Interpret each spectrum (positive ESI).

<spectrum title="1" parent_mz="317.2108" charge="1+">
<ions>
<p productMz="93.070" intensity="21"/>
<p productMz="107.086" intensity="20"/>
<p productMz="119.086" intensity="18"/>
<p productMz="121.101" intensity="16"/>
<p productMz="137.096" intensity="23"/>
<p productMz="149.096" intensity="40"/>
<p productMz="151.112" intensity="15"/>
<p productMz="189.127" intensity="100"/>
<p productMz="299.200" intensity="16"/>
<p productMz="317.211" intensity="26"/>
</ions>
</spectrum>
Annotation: Composition C20H29O3+; not identified further. Estimated probability 1.00. tR 9.1 min.
Peak formulas, by exact mass: 93.070: C7H9+ | 107.086: C8H11+ | 119.086: C9H11+ | 121.101: C9H13+ | 137.096: C9H13O+ | 149.096: C10H13O+ | 151.112: C10H15O+ | 189.127: C13H17O+ | 299.200: C20H27O2+ | 317.211: C20H29O3+ precursor

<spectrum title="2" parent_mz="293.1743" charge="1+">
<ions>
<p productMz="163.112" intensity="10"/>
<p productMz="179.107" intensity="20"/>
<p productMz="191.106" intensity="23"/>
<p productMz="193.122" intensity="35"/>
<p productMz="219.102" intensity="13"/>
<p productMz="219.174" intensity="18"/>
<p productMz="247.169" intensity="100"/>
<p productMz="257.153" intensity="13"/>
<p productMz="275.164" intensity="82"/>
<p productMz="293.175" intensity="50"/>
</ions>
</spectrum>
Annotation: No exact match. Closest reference: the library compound, CC(C(=O)O)=C1CCC2(C)CCC(=O)C(C)C2C1=O ([M+H]+ 265.1434), shifted by +28.0313 (+C2H4). Ion C17H25O4+, neutral C17H24O4. Treat the relationship as a lead only. tR 9.6 min.
Peak formulas, by exact mass: 163.112: C11H15O+ | 179.107: C11H15O2+ | 191.106: C12H15O2+ | 219.174: C15H23O+ | 247.169: C16H23O2+ | 257.153: C17H21O2+ | 275.164: C17H23O3+ | 293.175: C17H25O4+ precursor

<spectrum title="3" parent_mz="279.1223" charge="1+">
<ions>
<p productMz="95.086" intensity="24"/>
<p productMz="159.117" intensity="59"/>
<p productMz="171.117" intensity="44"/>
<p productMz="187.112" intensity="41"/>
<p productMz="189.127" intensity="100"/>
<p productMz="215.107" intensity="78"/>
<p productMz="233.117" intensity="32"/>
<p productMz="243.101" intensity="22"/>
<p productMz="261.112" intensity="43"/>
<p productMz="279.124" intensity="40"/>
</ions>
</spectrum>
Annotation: Ion C15H19O5+, likely [M+H]+ of C15H18O5; structure open. Estimated probability 0.94. tR 8.6 min.
Peak formulas, by exact mass: 95.086: C7H11+ | 159.117: C12H15+ | 171.117: C13H15+ | 187.112: C13H15O+ | 189.127: C13H17O+ | 215.107: C14H15O2+ | 233.117: C14H17O3+ | 243.101: C15H15O3+ | 261.112: C15H17O4+ | 279.124: C15H19O5+ precursor

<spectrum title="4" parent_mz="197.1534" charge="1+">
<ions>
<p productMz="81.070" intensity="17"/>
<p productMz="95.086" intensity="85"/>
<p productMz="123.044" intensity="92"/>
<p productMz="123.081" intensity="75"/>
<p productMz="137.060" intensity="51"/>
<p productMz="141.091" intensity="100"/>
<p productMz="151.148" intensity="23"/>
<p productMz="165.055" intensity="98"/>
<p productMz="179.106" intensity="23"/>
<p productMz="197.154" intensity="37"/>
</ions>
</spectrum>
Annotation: Composition C12H21O2+; not identified further. Estimated probability 1.00. tR 9.3 min.
Peak formulas, by exact mass: 81.070: C6H9+ | 95.086: C7H11+ | 123.081: C8H11O+ | 141.091: C8H13O2+ | 151.148: C11H19+ | 197.154: C12H21O2+ precursor

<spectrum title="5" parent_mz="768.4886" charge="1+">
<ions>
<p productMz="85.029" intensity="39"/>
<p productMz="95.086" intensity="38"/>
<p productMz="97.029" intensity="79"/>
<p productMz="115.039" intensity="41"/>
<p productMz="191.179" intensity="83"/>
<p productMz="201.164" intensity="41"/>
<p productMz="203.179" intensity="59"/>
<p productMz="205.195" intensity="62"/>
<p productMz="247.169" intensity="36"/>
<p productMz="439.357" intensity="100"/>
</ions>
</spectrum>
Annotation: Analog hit: Zingibroside R1 | CC1(C)CCC2(C(=O)O)CCC3(C)C(=CCC4C5(C)CCC(OC6OC(C(=O)O)C(O)C(O)C6OC6OC(CO)C(O)C(O)C6O)C(C)(C)C5CCC43C)C2C1 | [M+NH4]+ | delta -43.9898 | -CO2. Ion C41H70NO12+, neutral C41H66O12. Suggests a carboxyl group missing. The formula is firmer than the structure. tR 9.4 min.
Peak formulas, by exact mass: 85.029: C4H5O2+ | 95.086: C7H11+ | 97.029: C5H5O2+ | 115.039: C5H7O3+ | 191.179: C14H23+ | 201.164: C15H21+ | 203.179: C15H23+ | 205.195: C15H25+ | 247.169: C16H23O2+ | 439.357: C30H47O2+

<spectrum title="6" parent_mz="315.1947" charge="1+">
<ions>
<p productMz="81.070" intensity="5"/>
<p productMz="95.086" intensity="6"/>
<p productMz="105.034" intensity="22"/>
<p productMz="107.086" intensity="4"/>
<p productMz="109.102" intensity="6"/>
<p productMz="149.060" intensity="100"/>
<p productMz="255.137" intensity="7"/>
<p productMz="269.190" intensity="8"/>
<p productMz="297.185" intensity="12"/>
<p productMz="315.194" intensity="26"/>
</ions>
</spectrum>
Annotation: Composition C20H27O3+; not identified further. Estimated probability 1.00. tR 9.7 min.
Peak formulas, by exact mass: 81.070: C6H9+ | 95.086: C7H11+ | 105.034: C7H5O+ | 107.086: C8H11+ | 109.102: C8H13+ | 149.060: C9H9O2+ | 269.190: C19H25O+ | 297.185: C20H25O2+ | 315.194: C20H27O3+ precursor

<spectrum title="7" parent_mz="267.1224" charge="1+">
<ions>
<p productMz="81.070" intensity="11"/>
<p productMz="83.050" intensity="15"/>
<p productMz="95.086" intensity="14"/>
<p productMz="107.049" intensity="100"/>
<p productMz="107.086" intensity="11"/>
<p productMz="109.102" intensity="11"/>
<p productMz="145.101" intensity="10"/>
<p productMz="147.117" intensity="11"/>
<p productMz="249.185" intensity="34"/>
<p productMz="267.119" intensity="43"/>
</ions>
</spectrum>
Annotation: Composition C14H19O5+; not identified further. Estimated probability 0.99. tR 9.1 min.
Peak formulas, by exact mass: 81.070: C6H9+ | 83.050: C5H7O+ | 95.086: C7H11+ | 107.049: C7H7O+ | 107.086: C8H11+ | 109.102: C8H13+ | 145.101: C11H13+ | 147.117: C11H15+

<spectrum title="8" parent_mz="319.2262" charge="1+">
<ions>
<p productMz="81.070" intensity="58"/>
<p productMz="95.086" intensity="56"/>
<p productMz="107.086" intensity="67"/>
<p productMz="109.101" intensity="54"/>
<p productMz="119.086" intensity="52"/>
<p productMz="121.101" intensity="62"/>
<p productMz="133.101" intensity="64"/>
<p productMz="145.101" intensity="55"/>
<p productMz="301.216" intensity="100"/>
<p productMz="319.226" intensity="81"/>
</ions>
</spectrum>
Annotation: Composition C20H31O3+; not identified further. Estimated probability 1.00. tR 8.7 min.
Peak formulas, by exact mass: 81.070: C6H9+ | 95.086: C7H11+ | 107.086: C8H11+ | 109.101: C8H13+ | 119.086: C9H11+ | 121.101: C9H13+ | 145.101: C11H13+ | 301.216: C20H29O2+ | 319.226: C20H31O3+ precursor

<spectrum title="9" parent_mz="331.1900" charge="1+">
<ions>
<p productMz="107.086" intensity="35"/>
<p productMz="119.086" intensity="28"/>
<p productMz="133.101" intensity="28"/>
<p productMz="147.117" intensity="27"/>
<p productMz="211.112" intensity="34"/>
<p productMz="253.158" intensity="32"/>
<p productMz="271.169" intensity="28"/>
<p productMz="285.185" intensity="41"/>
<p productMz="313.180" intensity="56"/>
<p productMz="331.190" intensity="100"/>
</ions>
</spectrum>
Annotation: Composition C20H27O4+; not identified further. Estimated probability 1.00. tR 9.2 min.
Peak formulas, by exact mass: 107.086: C8H11+ | 119.086: C9H11+ | 147.117: C11H15+ | 211.112: C15H15O+ | 253.158: C18H21O+ | 271.169: C18H23O2+ | 285.185: C19H25O2+ | 313.180: C20H25O3+ | 331.190: C20H27O4+ precursor

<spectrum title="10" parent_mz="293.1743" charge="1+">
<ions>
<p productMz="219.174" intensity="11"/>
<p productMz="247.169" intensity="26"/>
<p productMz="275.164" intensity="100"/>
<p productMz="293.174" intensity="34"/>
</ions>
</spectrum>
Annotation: Composition C17H25O4+; not identified further. Estimated probability 1.00. tR 9.0 min.
Peak formulas, by exact mass: 219.174: C15H23O+ | 247.169: C16H23O2+ | 275.164: C17H23O3+ | 293.174: C17H25O4+ precursor

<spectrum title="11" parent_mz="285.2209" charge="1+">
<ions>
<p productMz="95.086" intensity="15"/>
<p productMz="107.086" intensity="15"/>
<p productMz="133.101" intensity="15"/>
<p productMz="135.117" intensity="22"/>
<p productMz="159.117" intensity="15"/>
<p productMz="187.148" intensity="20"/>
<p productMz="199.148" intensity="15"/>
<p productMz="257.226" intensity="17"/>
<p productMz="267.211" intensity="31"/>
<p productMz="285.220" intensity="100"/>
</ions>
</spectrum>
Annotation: Composition C20H29O+; not identified further. Estimated probability 1.00. tR 9.5 min.
Peak formulas, by exact mass: 95.086: C7H11+ | 107.086: C8H11+ | 135.117: C10H15+ | 159.117: C12H15+ | 187.148: C14H19+ | 199.148: C15H19+ | 257.226: C19H29+ | 267.211: C20H27+ | 285.220: C20H29O+ precursor

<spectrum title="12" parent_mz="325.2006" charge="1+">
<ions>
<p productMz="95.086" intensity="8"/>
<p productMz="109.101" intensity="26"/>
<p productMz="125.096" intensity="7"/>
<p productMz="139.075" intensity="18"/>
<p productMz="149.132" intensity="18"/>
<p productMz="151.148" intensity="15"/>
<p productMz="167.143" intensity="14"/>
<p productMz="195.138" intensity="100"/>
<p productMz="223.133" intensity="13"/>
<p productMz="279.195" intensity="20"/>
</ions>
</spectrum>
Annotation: Composition C18H29O5+; not identified further. Estimated probability 0.99. tR 9.6 min.
Peak formulas, by exact mass: 95.086: C7H11+ | 109.101: C8H13+ | 125.096: C8H13O+ | 139.075: C8H11O2+ | 149.132: C11H17+ | 151.148: C11H19+ | 167.143: C11H19O+ | 195.138: C12H19O2+ | 223.133: C13H19O3+ | 279.195: C17H27O3+

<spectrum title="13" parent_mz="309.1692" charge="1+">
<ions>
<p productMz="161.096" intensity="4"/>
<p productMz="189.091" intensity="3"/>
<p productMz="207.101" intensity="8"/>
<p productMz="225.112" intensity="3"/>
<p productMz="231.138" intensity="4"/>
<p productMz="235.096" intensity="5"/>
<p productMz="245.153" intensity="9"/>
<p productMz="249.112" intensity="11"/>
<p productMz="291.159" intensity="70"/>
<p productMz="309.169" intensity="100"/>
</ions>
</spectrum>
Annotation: Ion C17H25O5+, likely [M+H]+ of C17H24O5; structure open. Estimated probability 0.99. tR 8.9 min.
Peak formulas, by exact mass: 189.091: C12H13O2+ | 207.101: C12H15O3+ | 225.112: C12H17O4+ | 231.138: C15H19O2+ | 235.096: C13H15O4+ | 245.153: C16H21O2+ | 249.112: C14H17O4+ | 291.159: C17H23O4+ | 309.169: C17H25O5+ precursor

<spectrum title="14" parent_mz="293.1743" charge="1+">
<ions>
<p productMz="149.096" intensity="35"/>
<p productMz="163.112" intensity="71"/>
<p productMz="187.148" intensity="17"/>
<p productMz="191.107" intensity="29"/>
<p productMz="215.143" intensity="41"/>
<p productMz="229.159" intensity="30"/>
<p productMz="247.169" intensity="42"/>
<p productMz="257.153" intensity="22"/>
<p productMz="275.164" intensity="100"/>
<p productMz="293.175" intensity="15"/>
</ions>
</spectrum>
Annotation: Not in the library, but it fragments like Terrecyclic Acid (C=C1C(=O)CC2C3CCC(C(=O)O)C12CC3(C)C) offset by +44.0262 = +C2H4O. Ion C17H25O4+, neutral C17H24O4. The link is tentative. tR 9.4 min.
Peak formulas, by exact mass: 149.096: C10H13O+ | 163.112: C11H15O+ | 187.148: C14H19+ | 191.107: C12H15O2+ | 215.143: C15H19O+ | 229.159: C16H21O+ | 247.169: C16H23O2+ | 257.153: C17H21O2+ | 275.164: C17H23O3+ | 293.175: C17H25O4+ precursor

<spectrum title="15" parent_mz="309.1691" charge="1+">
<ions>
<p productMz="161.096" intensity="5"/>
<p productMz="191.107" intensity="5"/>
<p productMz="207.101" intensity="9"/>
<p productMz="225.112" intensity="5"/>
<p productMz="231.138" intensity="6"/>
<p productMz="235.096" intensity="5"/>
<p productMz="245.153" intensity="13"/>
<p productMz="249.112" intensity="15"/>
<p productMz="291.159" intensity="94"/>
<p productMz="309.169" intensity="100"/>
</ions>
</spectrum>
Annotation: Ion C17H25O5+, likely [M+H]+ of C17H24O5; structure open. Estimated probability 0.99. tR 8.8 min.
Peak formulas, by exact mass: 191.107: C12H15O2+ | 207.101: C12H15O3+ | 225.112: C12H17O4+ | 231.138: C15H19O2+ | 235.096: C13H15O4+ | 245.153: C16H21O2+ | 249.112: C14H17O4+ | 291.159: C17H23O4+ | 309.169: C17H25O5+ precursor

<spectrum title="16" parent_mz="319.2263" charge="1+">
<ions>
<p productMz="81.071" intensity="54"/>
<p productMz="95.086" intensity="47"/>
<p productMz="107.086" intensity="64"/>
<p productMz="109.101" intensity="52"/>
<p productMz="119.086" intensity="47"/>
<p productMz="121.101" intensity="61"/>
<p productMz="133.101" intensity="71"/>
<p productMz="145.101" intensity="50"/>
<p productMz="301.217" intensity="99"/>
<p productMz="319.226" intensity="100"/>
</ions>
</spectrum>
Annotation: Composition C20H31O3+; not identified further. Estimated probability 1.00. tR 9.3 min.
Peak formulas, by exact mass: 81.071: C6H9+ | 95.086: C7H11+ | 107.086: C8H11+ | 109.101: C8H13+ | 119.086: C9H11+ | 121.101: C9H13+ | 145.101: C11H13+ | 301.217: C20H29O2+ | 319.226: C20H31O3+ precursor

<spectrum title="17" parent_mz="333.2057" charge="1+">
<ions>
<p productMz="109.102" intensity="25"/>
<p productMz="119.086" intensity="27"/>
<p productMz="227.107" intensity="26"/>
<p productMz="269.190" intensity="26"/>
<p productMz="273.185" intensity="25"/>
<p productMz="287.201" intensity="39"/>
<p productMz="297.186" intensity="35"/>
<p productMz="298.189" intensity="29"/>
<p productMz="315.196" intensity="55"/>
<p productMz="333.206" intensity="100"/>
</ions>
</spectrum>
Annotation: Ion C20H29O4+, likely [M+H]+ of C20H28O4; structure open. Estimated probability 0.75. tR 9.6 min.
Peak formulas, by exact mass: 109.102: C8H13+ | 119.086: C9H11+ | 269.190: C19H25O+ | 273.185: C18H25O2+ | 287.201: C19H27O2+ | 297.186: C20H25O2+ | 315.196: C20H27O3+ | 333.206: C20H29O4+ precursor

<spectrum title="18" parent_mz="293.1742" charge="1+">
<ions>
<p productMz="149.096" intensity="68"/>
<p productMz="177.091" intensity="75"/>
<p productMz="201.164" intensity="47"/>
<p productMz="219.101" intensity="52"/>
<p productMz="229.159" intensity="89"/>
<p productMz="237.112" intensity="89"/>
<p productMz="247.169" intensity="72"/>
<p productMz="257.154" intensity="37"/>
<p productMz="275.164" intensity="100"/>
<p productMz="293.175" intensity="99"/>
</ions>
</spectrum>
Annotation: Composition C17H25O4+; not identified further. Estimated probability 1.00. tR 8.7 min.
Peak formulas, by exact mass: 149.096: C10H13O+ | 177.091: C11H13O2+ | 201.164: C15H21+ | 219.101: C13H15O3+ | 229.159: C16H21O+ | 237.112: C13H17O4+ | 247.169: C16H23O2+ | 257.154: C17H21O2+ | 275.164: C17H23O3+ | 293.175: C17H25O4+ precursor

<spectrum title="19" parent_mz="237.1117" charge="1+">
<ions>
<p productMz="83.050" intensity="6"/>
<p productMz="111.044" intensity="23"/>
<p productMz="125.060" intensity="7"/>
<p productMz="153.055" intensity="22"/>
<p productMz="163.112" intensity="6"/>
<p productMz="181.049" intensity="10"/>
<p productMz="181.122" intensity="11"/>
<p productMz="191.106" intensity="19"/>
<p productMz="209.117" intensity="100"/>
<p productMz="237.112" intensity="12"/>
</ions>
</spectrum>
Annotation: Composition C13H17O4+; not identified further. Estimated probability 0.99. tR 9.9 min.
Peak formulas, by exact mass: 83.050: C5H7O+ | 111.044: C6H7O2+ | 125.060: C7H9O2+ | 153.055: C8H9O3+ | 163.112: C11H15O+ | 181.049: C9H9O4+ | 181.122: C11H17O2+ | 191.106: C12H15O2+ | 209.117: C12H17O3+ | 237.112: C13H17O4+ precursor

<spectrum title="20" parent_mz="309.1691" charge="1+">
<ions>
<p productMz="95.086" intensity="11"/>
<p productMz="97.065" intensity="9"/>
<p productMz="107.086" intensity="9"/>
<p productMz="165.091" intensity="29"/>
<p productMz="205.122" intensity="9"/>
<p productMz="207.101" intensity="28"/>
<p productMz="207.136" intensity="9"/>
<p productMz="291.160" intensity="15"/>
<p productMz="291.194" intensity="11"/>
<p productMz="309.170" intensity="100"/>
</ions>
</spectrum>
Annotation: Composition C17H25O5+; not identified further. Estimated probability 0.99. tR 9.5 min.
Peak formulas, by exact mass: 95.086: C7H11+ | 97.065: C6H9O+ | 107.086: C8H11+ | 165.091: C10H13O2+ | 205.122: C13H17O2+ | 207.101: C12H15O3+ | 291.160: C17H23O4+ | 309.170: C17H25O5+ precursor

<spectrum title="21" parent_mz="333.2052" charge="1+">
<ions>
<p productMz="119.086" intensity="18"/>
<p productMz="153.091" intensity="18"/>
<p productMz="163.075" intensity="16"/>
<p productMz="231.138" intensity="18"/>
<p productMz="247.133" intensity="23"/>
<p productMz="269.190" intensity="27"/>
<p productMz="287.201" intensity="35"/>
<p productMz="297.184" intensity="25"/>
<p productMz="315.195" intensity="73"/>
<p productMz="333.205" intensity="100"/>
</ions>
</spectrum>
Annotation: Composition C20H29O4+; not identified further. Estimated probability 1.00. tR 8.9 min.
Peak formulas, by exact mass: 119.086: C9H11+ | 153.091: C9H13O2+ | 163.075: C10H11O2+ | 231.138: C15H19O2+ | 247.133: C15H19O3+ | 269.190: C19H25O+ | 287.201: C19H27O2+ | 315.195: C20H27O3+ | 333.205: C20H29O4+ precursor

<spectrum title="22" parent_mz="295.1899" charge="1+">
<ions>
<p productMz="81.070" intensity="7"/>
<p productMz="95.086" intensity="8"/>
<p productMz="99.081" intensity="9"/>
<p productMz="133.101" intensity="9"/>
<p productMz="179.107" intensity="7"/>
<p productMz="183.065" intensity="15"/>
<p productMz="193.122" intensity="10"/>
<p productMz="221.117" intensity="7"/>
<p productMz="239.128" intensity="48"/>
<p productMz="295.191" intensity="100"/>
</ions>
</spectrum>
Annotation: Ion C17H27O4+, likely [M+H]+ of C17H26O4; structure open. Estimated probability 0.80. tR 9.5 min.
Peak formulas, by exact mass: 81.070: C6H9+ | 95.086: C7H11+ | 99.081: C6H11O+ | 179.107: C11H15O2+ | 183.065: C9H11O4+ | 193.122: C12H17O2+ | 239.128: C13H19O4+ | 295.191: C17H27O4+ precursor

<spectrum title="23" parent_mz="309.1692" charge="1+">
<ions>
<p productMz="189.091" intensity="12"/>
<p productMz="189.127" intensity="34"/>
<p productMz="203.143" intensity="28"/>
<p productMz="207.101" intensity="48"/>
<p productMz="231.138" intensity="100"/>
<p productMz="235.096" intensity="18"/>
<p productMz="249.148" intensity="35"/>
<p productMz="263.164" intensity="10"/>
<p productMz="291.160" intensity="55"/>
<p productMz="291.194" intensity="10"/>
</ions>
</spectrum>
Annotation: Composition C17H25O5+; not identified further. Estimated probability 1.00. tR 9.3 min.
Peak formulas, by exact mass: 189.091: C12H13O2+ | 189.127: C13H17O+ | 203.143: C14H19O+ | 207.101: C12H15O3+ | 231.138: C15H19O2+ | 235.096: C13H15O4+ | 249.148: C15H21O3+ | 263.164: C16H23O3+ | 291.160: C17H23O4+

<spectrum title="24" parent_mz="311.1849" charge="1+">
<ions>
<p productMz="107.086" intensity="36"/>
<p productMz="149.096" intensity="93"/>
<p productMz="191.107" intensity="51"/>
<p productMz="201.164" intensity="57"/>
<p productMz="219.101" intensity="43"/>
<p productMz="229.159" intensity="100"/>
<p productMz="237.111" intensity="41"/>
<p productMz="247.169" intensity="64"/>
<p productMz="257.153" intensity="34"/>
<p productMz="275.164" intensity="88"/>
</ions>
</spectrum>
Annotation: Composition C17H27O5+; not identified further. Estimated probability 1.00. tR 8.7 min.
Peak formulas, by exact mass: 107.086: C8H11+ | 149.096: C10H13O+ | 191.107: C12H15O2+ | 201.164: C15H21+ | 229.159: C16H21O+ | 247.169: C16H23O2+ | 275.164: C17H23O3+

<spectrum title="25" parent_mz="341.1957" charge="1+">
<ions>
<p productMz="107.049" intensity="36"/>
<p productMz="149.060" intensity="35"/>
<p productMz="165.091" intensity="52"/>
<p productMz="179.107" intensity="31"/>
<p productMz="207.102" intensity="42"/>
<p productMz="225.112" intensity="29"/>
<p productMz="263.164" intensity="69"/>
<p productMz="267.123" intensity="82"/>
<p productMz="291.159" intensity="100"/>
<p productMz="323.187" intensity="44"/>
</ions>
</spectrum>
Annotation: Composition C18H29O6+; not identified further. Estimated probability 0.99. tR 9.1 min.
Peak formulas, by exact mass: 107.049: C7H7O+ | 149.060: C9H9O2+ | 165.091: C10H13O2+ | 179.107: C11H15O2+ | 207.102: C12H15O3+ | 225.112: C12H17O4+ | 263.164: C16H23O3+ | 267.123: C14H19O5+ | 291.159: C17H23O4+ | 323.187: C18H27O5+

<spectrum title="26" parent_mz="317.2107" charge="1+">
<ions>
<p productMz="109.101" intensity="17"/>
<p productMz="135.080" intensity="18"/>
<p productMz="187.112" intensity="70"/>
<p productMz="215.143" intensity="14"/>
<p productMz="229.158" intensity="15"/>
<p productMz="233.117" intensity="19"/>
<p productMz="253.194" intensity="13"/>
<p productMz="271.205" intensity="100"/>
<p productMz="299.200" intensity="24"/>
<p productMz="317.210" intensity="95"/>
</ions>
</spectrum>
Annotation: Composition C20H29O3+; not identified further. Estimated probability 1.00. tR 9.4 min.
Peak formulas, by exact mass: 109.101: C8H13+ | 187.112: C13H15O+ | 215.143: C15H19O+ | 229.158: C16H21O+ | 233.117: C14H17O3+ | 271.205: C19H27O+ | 317.210: C20H29O3+ precursor

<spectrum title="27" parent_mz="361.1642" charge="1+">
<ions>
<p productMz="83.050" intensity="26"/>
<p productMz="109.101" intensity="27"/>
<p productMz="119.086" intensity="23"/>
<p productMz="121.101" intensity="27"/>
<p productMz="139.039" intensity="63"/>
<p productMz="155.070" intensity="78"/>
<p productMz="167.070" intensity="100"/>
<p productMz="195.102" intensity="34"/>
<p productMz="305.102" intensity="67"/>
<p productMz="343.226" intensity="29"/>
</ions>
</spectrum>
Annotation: Ion C20H25O6+, likely [M+H]+ of C20H24O6; structure open. Estimated probability 0.94. tR 9.6 min.
Peak formulas, by exact mass: 83.050: C5H7O+ | 109.101: C8H13+ | 119.086: C9H11+ | 121.101: C9H13+ | 139.039: C7H7O3+ | 155.070: C8H11O3+ | 167.070: C9H11O3+ | 195.102: C11H15O3+ | 305.102: C16H17O6+

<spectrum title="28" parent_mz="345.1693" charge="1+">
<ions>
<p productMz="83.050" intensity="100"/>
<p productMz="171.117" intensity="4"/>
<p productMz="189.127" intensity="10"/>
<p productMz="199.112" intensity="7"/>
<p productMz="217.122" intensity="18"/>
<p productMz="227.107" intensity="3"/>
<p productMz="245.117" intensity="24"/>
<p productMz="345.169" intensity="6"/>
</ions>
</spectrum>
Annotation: Composition C20H25O5+; not identified further. Class: Prenol lipids. Estimated probability 1.00. tR 8.8 min.
Peak formulas, by exact mass: 83.050: C5H7O+ | 171.117: C13H15+ | 189.127: C13H17O+ | 199.112: C14H15O+ | 217.122: C14H17O2+ | 245.117: C15H17O3+ | 345.169: C20H25O5+ precursor

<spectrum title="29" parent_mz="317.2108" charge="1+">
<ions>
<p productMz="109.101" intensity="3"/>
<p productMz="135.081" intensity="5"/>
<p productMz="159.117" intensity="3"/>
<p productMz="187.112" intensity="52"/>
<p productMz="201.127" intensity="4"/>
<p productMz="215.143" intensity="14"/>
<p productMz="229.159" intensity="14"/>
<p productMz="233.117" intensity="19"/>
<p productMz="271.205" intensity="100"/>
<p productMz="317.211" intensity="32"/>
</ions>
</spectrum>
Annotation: Composition C20H29O3+; not identified further. Estimated probability 1.00. tR 9.2 min.
Peak formulas, by exact mass: 187.112: C13H15O+ | 201.127: C14H17O+ | 215.143: C15H19O+ | 229.159: C16H21O+ | 233.117: C14H17O3+ | 271.205: C19H27O+ | 317.211: C20H29O3+ precursor

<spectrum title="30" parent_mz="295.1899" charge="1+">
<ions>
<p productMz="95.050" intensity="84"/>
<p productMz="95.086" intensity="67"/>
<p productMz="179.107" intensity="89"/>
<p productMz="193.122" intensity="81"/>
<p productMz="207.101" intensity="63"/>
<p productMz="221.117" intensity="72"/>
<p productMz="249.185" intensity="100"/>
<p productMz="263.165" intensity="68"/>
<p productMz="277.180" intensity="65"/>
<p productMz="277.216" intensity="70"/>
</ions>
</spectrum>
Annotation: Composition C17H27O4+; not identified further. Estimated probability 0.99. tR 9.7 min.
Peak formulas, by exact mass: 95.050: C6H7O+ | 95.086: C7H11+ | 179.107: C11H15O2+ | 193.122: C12H17O2+ | 207.101: C12H15O3+ | 221.117: C13H17O3+ | 249.185: C16H25O2+ | 263.165: C16H23O3+ | 277.180: C17H25O3+

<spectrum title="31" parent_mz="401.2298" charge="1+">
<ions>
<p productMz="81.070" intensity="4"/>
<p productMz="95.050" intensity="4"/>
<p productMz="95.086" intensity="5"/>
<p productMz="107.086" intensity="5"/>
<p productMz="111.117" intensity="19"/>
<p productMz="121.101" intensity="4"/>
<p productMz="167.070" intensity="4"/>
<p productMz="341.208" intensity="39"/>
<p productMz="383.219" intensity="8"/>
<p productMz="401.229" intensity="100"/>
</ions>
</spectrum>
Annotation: Ion C22H34NaO5+, likely [M+Na]+ of C22H34O5; structure open. Estimated probability 0.98. tR 9.8 min.
Peak formulas, by exact mass: 81.070: C6H9+ | 95.050: C6H7O+ | 95.086: C7H11+ | 107.086: C8H11+ | 111.117: C8H15+ | 121.101: C9H13+ | 167.070: C9H11O3+ | 341.208: C20H30NaO3+ | 383.219: C22H32NaO4+ | 401.229: C22H34NaO5+ precursor

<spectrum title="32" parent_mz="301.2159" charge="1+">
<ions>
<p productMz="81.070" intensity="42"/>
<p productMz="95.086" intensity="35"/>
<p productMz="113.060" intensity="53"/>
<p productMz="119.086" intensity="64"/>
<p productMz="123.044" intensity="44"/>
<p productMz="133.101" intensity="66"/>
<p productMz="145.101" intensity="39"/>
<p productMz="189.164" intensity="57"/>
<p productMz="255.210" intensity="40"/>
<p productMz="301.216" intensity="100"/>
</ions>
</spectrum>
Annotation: Composition C20H29O2+; not identified further. Estimated probability 1.00. tR 9.1 min.
Peak formulas, by exact mass: 81.070: C6H9+ | 95.086: C7H11+ | 113.060: C6H9O2+ | 119.086: C9H11+ | 123.044: C7H7O2+ | 145.101: C11H13+ | 189.164: C14H21+ | 255.210: C19H27+ | 301.216: C20H29O2+ precursor

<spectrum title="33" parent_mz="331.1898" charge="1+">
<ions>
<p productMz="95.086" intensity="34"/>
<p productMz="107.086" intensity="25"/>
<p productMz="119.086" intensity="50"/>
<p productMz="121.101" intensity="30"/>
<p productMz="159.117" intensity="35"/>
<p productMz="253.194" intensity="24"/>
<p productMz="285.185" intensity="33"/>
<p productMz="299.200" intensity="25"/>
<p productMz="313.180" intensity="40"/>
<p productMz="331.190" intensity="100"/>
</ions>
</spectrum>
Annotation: Composition C20H27O4+; not identified further. Estimated probability 1.00. tR 8.9 min.
Peak formulas, by exact mass: 95.086: C7H11+ | 107.086: C8H11+ | 119.086: C9H11+ | 121.101: C9H13+ | 159.117: C12H15+ | 285.185: C19H25O2+ | 313.180: C20H25O3+ | 331.190: C20H27O4+ precursor

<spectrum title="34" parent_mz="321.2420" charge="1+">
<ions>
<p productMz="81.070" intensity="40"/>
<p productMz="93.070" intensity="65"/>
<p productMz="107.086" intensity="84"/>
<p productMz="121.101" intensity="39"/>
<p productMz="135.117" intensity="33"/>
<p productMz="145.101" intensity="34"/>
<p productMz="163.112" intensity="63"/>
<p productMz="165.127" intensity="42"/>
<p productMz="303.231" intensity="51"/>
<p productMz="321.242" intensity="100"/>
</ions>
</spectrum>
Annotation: Ion C20H33O3+, likely [M+H]+ of C20H32O3; structure open. Estimated probability 0.88. tR 9.9 min.
Structure candidates for C20H32O3 [M+H]+, most likely first: 0.10 CC1=C(CCC(C)CC(=O)O)C2(C)CCCC(C)(C)C2C(=O)C1 | 0.07 11-(3,4-dimethyl-5-propylfuran-2-yl)undec-10-enoic acid, CCCc1oc(C=CCCCCCCCCC(=O)O)c(C)c1C | 0.83 something else
Peak formulas, by exact mass: 81.070: C6H9+ | 93.070: C7H9+ | 107.086: C8H11+ | 121.101: C9H13+ | 135.117: C10H15+ | 145.101: C11H13+ | 163.112: C11H15O+ | 165.127: C11H17O+ | 303.231: C20H31O2+ | 321.242: C20H33O3+ precursor

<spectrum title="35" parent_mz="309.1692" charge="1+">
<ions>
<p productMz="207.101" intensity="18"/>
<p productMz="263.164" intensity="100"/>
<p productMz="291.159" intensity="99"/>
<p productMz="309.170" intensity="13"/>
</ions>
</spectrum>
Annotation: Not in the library, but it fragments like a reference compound (CC(C(=O)O)=C1CCC2(C)CCC(O)C(C)C2C1=O) offset by +42.0106 = +C2H2O. Likely C17H24O5, observed as [M+H]+. The scaffold is a hypothesis. tR 9.0 min.
Peak formulas, by exact mass: 263.164: C16H23O3+ | 291.159: C17H23O4+ | 309.170: C17H25O5+ precursor

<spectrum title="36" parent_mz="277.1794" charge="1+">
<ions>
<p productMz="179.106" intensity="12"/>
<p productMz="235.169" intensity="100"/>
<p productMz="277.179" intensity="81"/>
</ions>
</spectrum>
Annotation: Composition C17H25O3+; not identified further. Estimated probability 0.99. tR 8.7 min.
Peak formulas, by exact mass: 179.106: C11H15O2+ | 235.169: C15H23O2+ | 277.179: C17H25O3+ precursor

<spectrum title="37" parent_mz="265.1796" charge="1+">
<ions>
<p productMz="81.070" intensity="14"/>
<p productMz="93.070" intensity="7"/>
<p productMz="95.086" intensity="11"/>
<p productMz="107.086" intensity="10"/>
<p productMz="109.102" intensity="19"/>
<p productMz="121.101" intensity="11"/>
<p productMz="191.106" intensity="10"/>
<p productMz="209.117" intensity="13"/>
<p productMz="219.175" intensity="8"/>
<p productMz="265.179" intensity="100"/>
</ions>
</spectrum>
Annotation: Composition C16H25O3+; not identified further. Estimated probability 0.96. tR 9.6 min.
Peak formulas, by exact mass: 81.070: C6H9+ | 93.070: C7H9+ | 95.086: C7H11+ | 107.086: C8H11+ | 109.102: C8H13+ | 121.101: C9H13+ | 191.106: C12H15O2+ | 209.117: C12H17O3+ | 219.175: C15H23O+ | 265.179: C16H25O3+ precursor

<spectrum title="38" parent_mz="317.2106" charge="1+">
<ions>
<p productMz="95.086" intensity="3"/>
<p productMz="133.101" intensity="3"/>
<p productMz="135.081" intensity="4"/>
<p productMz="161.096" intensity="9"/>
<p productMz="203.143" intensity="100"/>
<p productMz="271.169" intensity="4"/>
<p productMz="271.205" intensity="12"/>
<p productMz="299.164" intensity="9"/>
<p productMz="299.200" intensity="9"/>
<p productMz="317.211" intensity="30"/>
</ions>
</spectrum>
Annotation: Composition C20H29O3+; not identified further. Estimated probability 1.00. tR 8.9 min.
Peak formulas, by exact mass: 203.143: C14H19O+ | 271.169: C18H23O2+ | 271.205: C19H27O+ | 299.200: C20H27O2+ | 317.211: C20H29O3+ precursor

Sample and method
Source given for the study: environmental samples
MS platform: Q Exactive
Preparation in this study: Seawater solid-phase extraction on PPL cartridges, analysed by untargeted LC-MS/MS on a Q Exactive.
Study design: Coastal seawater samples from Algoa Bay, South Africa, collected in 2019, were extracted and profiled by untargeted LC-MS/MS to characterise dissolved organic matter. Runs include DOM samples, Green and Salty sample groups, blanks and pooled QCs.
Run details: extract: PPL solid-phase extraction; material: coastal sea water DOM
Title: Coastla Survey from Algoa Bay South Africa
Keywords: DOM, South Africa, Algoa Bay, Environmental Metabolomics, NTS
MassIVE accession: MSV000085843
